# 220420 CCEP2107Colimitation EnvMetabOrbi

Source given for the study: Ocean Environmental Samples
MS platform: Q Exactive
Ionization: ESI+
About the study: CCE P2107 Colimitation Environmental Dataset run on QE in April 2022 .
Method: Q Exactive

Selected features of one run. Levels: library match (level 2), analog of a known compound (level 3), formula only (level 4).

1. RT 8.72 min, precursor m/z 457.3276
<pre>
270.2068  1.00 (C15H28NO3+)
214.1441  0.82 (C11H20NO3+)
213.1601  0.58 (C11H21N2O2+)
256.1911  0.24 (C14H26NO3+)
196.1335  0.20 (C11H18NO2+)
238.1805  0.18 (C14H24NO2+)
269.2227  0.18 (C15H29N2O2+)
255.2069  0.10 (C14H27N2O2+)
457.3302  0.09 (C24H45N2O6+ (precursor))
195.1495  0.08 (C11H19N2O+)
231.1706  0.07 (C11H23N2O3+)
287.2329  0.06 (C15H31N2O3+)
439.3208  0.05
</pre>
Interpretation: Likely formula C24H44N2O6 ([M+H]+, ion C24H45N2O6+). Class: Fatty Acyls. (p = 1.00)

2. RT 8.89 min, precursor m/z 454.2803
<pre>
149.0964  1.00 (C10H13O+)
109.0650  0.57 (C7H9O+)
169.0862  0.33 (C9H13O3+)
401.2329  0.28 (C24H33O5+)
184.0738  0.23 (C9H12O4+•)
95.0857  0.23 (C7H11+)
107.0859  0.23 (C8H11+)
213.1107  0.20
131.0858  0.19 (C10H11+)
104.1070  0.18
309.1714  0.17
93.0701  0.17 (C7H9+)
123.0805  0.17 (C8H11O+)
135.0807  0.16 (C9H11O+)
195.1017  0.16 (C11H15O3+)
217.1225  0.15 (C14H17O2+)
151.0757  0.15 (C9H11O2+)
133.1015  0.14
</pre>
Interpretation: Likely formula C24H36O7 ([M+NH4]+, ion C24H40NO7+). (p = 0.99)

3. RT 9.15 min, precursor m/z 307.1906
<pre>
155.1068  1.00 (C9H15O2+)
307.1907  0.79 (C18H27O4+ (precursor))
289.1803  0.67 (C18H25O3+)
113.0962  0.40 (C7H13O+)
231.1384  0.38 (C15H19O2+)
95.0857  0.33 (C7H11+)
109.1013  0.31
119.0858  0.31 (C9H11+)
271.1693  0.29 (C18H23O2+)
159.1171  0.28
97.0650  0.28 (C6H9O+)
133.1013  0.28
107.0857  0.27 (C8H11+)
205.1227  0.27 (C13H17O2+)
135.0806  0.27 (C9H11O+)
145.1013  0.27
151.0754  0.26 (C9H11O2+)
229.1591  0.25 (C16H21O+)
</pre>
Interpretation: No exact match. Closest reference: Dihydroartemisinin, CC1CCC2C(C)C(O)OC3OC4(C)CCC1C32OO4 ([M+H-2H2O]+ 249.1485), shifted by +58.0419 (+C3H6O). That gives C18H27O4+. Treat the relationship as a lead only.

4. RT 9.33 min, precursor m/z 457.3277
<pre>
256.1911  1.00 (C14H26NO3+)
228.1599  0.94 (C12H22NO3+)
242.1754  0.37 (C13H24NO3+)
227.1758  0.37 (C12H23N2O2+)
255.2071  0.33 (C14H27N2O2+)
241.1914  0.24 (C13H25N2O2+)
213.1600  0.24 (C11H21N2O2+)
214.1441  0.22 (C11H20NO3+)
224.1653  0.20 (C13H22NO2+)
457.3262  0.20 (C24H45N2O6+ (precursor))
196.1334  0.19 (C11H18NO2+)
245.1865  0.15 (C12H25N2O3+)
273.2174  0.13 (C14H29N2O3+)
107.0858  0.07 (C8H11+)
93.0700  0.06 (C7H9+)
109.1013  0.06 (C8H13+)
119.0855  0.06 (C9H11+)
425.3018  0.06 (C23H41N2O5+)
</pre>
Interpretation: Likely formula C24H44N2O6 ([M+H]+, ion C24H45N2O6+). (p = 0.96)

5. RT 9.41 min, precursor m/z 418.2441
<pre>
201.1122  1.00 (C10H17O4+)
129.0546  0.58 (C6H9O3+)
111.0441  0.55 (C6H7O2+)
183.1017  0.27 (C10H15O3+)
147.0652  0.26 (C6H11O4+)
401.2174  0.24 (C20H33O8+)
101.0598  0.23 (C5H9O2+)
329.1597  0.10
255.1592  0.06 (C14H23O4+)
83.0493  0.06 (C5H7O+)
</pre>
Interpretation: Tentative: (AA-BD)2 cylic (C20H32O8, [M+NH4]+), O=C1CCCCC(=O)OCCCCOC(=O)CCCCC(=O)OCCCCO1, or a close isomer.

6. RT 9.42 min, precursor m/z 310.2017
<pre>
265.1801  1.00 (C16H25O3+)
233.1542  0.12 (C15H21O2+)
293.1748  0.11 (C17H25O4+)
261.1487  0.06 (C16H21O3+)
159.1172  0.06 (C12H15+)
191.1070  0.05 (C12H15O2+)
275.1646  0.05 (C17H23O3+)
</pre>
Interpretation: Composition C17H28NO4+; not identified further. (p = 0.99)

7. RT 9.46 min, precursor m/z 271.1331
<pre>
195.0807  1.00 (C14H11O+)
271.1331  0.55 (C17H19O3+ (precursor))
187.0757  0.37 (C12H11O2+)
239.0706  0.34
81.0703  0.16 (C6H9+)
187.1118  0.15 (C13H15O+)
95.0857  0.14 (C7H11+)
211.1128  0.14 (C15H15O+)
253.1590  0.13
119.0858  0.13 (C9H11+)
229.1583  0.13
164.1522  0.12
107.0855  0.12 (C8H11+)
213.1279  0.12 (C15H17O+)
169.1013  0.11 (C13H13+)
183.1176  0.11 (C14H15+)
167.0858  0.11 (C13H11+)
211.1487  0.11
</pre>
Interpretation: Composition C17H19O3+; not identified further. (p = 1.00)

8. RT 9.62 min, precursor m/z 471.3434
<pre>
228.1599  1.00 (C12H22NO3+)
270.2067  0.94 (C15H28NO3+)
256.1910  0.40 (C14H26NO3+)
227.1758  0.32 (C12H23N2O2+)
269.2228  0.31 (C15H29N2O2+)
139.0157  0.26
255.2071  0.24 (C14H27N2O2+)
238.1806  0.23 (C14H24NO2+)
214.1441  0.21 (C11H20NO3+)
213.1602  0.20 (C11H21N2O2+)
196.1335  0.19 (C11H18NO2+)
245.1866  0.16 (C12H25N2O3+)
471.3463  0.15 (C25H47N2O6+ (precursor))
287.2333  0.11 (C15H31N2O3+)
439.3171  0.06 (C24H43N2O5+)
237.1967  0.05 (C14H25N2O+)
195.1499  0.05 (C11H19N2O+)
107.0857  0.04 (C8H11+)
</pre>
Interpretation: Likely formula C25H46N2O6 ([M+H]+, ion C25H47N2O6+). (p = 1.00)
